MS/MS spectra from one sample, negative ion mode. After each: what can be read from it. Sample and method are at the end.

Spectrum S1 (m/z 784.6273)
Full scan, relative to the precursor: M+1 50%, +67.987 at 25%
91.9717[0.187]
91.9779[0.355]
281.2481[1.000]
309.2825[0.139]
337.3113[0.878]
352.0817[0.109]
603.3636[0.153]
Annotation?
C45H87NO7P-; most likely C45H88NO7P as [M-H]-. No structure assigned. Class: Glycerophospholipids. Retention time: 17.5 min. Energy setting: 27.5.
Fragment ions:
  281.2481 = C18H33O2-
  309.2825 = C20H37O2-
  337.3113 = C22H41O2-

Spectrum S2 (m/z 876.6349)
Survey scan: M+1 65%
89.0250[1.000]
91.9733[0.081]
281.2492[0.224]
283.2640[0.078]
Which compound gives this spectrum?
No annotation. Retention time: 12.9 min. Energy setting: 27.5.

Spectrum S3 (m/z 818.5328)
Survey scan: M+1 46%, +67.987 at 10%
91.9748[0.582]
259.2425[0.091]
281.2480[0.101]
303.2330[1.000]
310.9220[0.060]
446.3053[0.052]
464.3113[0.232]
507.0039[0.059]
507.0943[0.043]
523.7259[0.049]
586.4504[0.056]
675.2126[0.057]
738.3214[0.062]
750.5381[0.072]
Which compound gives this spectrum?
[M-H+HCOONa]- of PE O-38:5, C43H78NO7P. Another ion of the same compound would help confirm this. Retention time: 12.5 min. Energy setting: 27.5.

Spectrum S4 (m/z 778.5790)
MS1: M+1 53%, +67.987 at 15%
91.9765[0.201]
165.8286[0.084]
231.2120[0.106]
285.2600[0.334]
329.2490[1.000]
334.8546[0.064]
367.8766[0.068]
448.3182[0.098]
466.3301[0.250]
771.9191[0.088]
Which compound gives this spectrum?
[M-H]- of C45H82NO7P. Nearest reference: PE O-40:5; the fit is partial. Class: ether phosphatidylethanolamine. Retention time: 13.7 min. Energy setting: 27.5.
Fragment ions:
  231.2120 = C17H27-
  285.2600 = C21H33-
  329.2490 = C22H33O2-
  448.3182 = C23H47NO5P-
  466.3301 = C23H49NO6P-

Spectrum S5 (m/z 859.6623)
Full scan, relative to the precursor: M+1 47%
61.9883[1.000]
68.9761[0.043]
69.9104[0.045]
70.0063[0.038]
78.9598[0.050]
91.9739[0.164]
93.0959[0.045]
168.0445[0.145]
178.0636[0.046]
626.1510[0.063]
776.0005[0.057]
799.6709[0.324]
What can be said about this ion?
Not annotated. Retention time: 16.3 min. Energy setting: 27.5.

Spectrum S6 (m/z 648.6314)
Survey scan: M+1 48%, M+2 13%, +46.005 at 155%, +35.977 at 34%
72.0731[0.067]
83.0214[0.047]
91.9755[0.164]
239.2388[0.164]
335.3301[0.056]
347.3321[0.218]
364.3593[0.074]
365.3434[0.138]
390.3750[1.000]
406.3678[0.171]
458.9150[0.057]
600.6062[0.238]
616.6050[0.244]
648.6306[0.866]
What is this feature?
Composition C42H82NO3-; not identified further. Class: Sphingolipids. Retention time: 17.0 min. Energy setting: 27.5.
Fragment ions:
  239.2388 = C16H31O-
  335.3301 = C23H43O-
  347.3321 = C24H43O-
  364.3593 = C24H46NO-
  365.3434 = C24H45O2-
  390.3750 = C26H48NO-
  406.3678 = C26H48NO2-
  600.6062 = C41H78NO- loss of CH4O2
  616.6050 = C41H78NO2- loss of CH4O
  648.6306 = C42H82NO3- (precursor)

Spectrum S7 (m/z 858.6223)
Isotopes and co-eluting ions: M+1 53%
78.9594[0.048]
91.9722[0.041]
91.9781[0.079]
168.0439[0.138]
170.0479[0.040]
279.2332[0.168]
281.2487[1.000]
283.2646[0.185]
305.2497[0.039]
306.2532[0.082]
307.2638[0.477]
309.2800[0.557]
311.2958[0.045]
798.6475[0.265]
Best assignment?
C47H89NO10P-; most likely C46H88NO8P as [M+HCOO]-. No structure assigned. Class: Glycerophospholipids. Retention time: 13.0 min. Energy setting: 27.5.
Fragment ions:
  78.9594 = O3P-
  168.0439 = C4H11NO4P-
  279.2332 = C18H31O2-
  281.2487 = C18H33O2-
  283.2646 = C18H35O2-
  307.2638 = C20H35O2-
  309.2800 = C20H37O2-
  311.2958 = C20H39O2-

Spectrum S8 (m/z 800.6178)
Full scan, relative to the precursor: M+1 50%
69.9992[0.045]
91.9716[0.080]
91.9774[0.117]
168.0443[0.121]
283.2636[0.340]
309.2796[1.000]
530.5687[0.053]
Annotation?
C45H87NO8P-; most likely C45H88NO8P as [M-H]-. No structure assigned. Class: Glycerophospholipids. Retention time: 15.0 min. Energy setting: 27.5.
Fragment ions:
  168.0443 = C4H11NO4P-
  283.2636 = C18H35O2-
  309.2796 = C20H37O2-
  530.5687 = C37H72N-

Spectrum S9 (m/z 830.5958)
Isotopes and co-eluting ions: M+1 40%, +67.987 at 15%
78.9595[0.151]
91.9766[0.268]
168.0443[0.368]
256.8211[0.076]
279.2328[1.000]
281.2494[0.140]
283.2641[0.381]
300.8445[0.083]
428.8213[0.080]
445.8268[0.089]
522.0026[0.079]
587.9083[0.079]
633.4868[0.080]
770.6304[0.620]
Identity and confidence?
C45H85NO10P-; most likely C44H84NO8P as [M+HCOO]-. No structure assigned. Class: Glycerophospholipids. Retention time: 13.5 min. Energy setting: 27.5.
Fragment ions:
  78.9595 = O3P-
  168.0443 = C4H11NO4P-
  279.2328 = C18H31O2-
  281.2494 = C18H33O2-
  283.2641 = C18H35O2-

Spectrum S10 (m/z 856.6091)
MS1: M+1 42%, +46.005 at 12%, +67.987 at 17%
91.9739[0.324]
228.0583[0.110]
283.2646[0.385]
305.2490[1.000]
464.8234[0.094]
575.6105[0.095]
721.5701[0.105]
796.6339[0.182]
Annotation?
C47H87NO10P-; most likely C46H86NO8P as [M+HCOO]-. No structure assigned. Class: Glycerophospholipids. Retention time: 13.9 min. Energy setting: 27.5.
Fragment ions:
  283.2646 = C18H35O2-
  305.2490 = C20H33O2-
  575.6105 = C40H79O-

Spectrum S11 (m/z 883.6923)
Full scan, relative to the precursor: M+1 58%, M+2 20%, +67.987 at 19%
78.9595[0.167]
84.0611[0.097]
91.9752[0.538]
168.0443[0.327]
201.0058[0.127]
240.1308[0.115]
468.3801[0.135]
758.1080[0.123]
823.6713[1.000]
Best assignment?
sphingomyelin; SM 44:3;O2; C49H95N2O6P; [M+HCOO]-. Sum composition; the individual chains are not resolved. Retention time: 15.3 min. Energy setting: 27.5.
Fragment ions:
  78.9595 = O3P-
  168.0443 = C4H11NO4P-
  823.6713 = C48H92N2O6P- loss of C2H4O2

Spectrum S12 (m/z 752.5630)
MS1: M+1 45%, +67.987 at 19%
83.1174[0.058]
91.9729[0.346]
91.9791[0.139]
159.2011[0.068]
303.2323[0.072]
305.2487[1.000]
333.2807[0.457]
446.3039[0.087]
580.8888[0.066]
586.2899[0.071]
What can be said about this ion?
C43H79NO7P-; most likely C43H80NO7P as [M-H]-. No structure assigned. Class: Glycerophospholipids. Retention time: 13.4 min. Energy setting: 27.5.
Fragment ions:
  303.2323 = C20H31O2-
  305.2487 = C20H33O2-
  333.2807 = C22H37O2-
  446.3039 = C23H45NO5P-

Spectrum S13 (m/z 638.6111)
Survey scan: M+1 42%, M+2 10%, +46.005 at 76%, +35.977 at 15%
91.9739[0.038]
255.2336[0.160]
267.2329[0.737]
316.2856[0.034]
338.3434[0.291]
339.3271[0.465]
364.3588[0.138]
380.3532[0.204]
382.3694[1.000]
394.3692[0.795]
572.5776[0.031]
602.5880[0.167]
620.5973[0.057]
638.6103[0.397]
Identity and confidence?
Composition C40H80NO4-; not identified further. Another ion of the same compound would help confirm this. Retention time: 15.9 min. Energy setting: 27.5.
Fragment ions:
  255.2336 = C16H31O2-
  267.2329 = C17H31O2-
  338.3434 = C22H44NO-
  339.3271 = C22H43O2-
  364.3588 = C24H46NO-
  380.3532 = C24H46NO2-
  382.3694 = C24H48NO2-
  394.3692 = C25H48NO2-
  602.5880 = C40H76NO2- loss of 2 H2O
  620.5973 = C40H78NO3- loss of H2O
  638.6103 = C40H80NO4- (precursor)

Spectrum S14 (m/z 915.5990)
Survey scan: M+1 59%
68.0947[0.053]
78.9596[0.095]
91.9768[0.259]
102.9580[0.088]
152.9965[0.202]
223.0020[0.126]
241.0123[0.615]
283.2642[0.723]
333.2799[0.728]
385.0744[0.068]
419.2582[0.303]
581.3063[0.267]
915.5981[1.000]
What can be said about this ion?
phosphatidylinositol; PI 18:0_22:3; C49H89O13P; [M-H]-. Retention time: 12.5 min. Energy setting: 27.5.
Fragment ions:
  78.9596 = O3P-
  102.9580 = C2O3P-
  152.9965 = C3H6O5P-
  223.0020 = C6H8O7P-
  241.0123 = C6H10O8P-
  283.2642 = C18H35O2-
  333.2799 = C22H37O2-
  915.5981 = C49H88O13P- (precursor)

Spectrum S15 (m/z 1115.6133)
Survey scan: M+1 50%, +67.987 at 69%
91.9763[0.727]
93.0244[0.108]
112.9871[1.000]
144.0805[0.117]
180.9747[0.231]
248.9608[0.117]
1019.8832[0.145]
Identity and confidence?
Unassigned. Retention time: 13.8 min. Energy setting: 27.5.

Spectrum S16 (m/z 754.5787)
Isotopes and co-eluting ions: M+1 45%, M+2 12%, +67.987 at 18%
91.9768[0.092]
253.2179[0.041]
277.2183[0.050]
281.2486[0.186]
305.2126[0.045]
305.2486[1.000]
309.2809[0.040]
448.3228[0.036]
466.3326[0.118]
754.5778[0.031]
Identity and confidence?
C43H81NO7P-; most likely C43H82NO7P as [M-H]-. No structure assigned. Class: Glycerophospholipids. Retention time: 14.5 min. Energy setting: 27.5.
Fragment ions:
  253.2179 = C16H29O2-
  277.2183 = C18H29O2-
  281.2486 = C18H33O2-
  305.2126 = C19H29O3-
  305.2486 = C20H33O2-
  466.3326 = C23H49NO6P-
  754.5778 = C43H81NO7P- (precursor)

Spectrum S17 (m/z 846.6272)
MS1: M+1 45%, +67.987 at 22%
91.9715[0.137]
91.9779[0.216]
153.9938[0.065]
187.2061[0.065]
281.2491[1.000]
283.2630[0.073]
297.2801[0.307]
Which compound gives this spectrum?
No confident match or formula. Retention time: 13.5 min. Energy setting: 27.5.

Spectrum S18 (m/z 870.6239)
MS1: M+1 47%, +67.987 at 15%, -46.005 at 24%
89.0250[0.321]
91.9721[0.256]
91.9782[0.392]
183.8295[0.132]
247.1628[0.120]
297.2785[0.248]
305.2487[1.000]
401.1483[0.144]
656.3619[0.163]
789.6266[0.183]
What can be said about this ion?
Composition C48H89NO10P-; not identified further. Class: Glycerophospholipids. Retention time: 13.3 min. Energy setting: 27.5.
Fragment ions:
  89.0250 = C3H5O3-
  297.2785 = C19H37O2-
  305.2487 = C20H33O2-

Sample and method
Species: Mus musculus
Instrument: Thermo Q Exactive Orbitrap
Study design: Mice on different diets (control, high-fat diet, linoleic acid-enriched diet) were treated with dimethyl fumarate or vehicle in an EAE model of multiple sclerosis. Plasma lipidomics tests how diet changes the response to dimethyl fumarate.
Treatment: dimethyl fumarate
Medium: linoleic acid-enriched diet
Material: blood plasma
This injection: chromatography: Reversed phase; Thermo Acclaim C30 (150 x 2.1mm,3um); diet: LA
Project: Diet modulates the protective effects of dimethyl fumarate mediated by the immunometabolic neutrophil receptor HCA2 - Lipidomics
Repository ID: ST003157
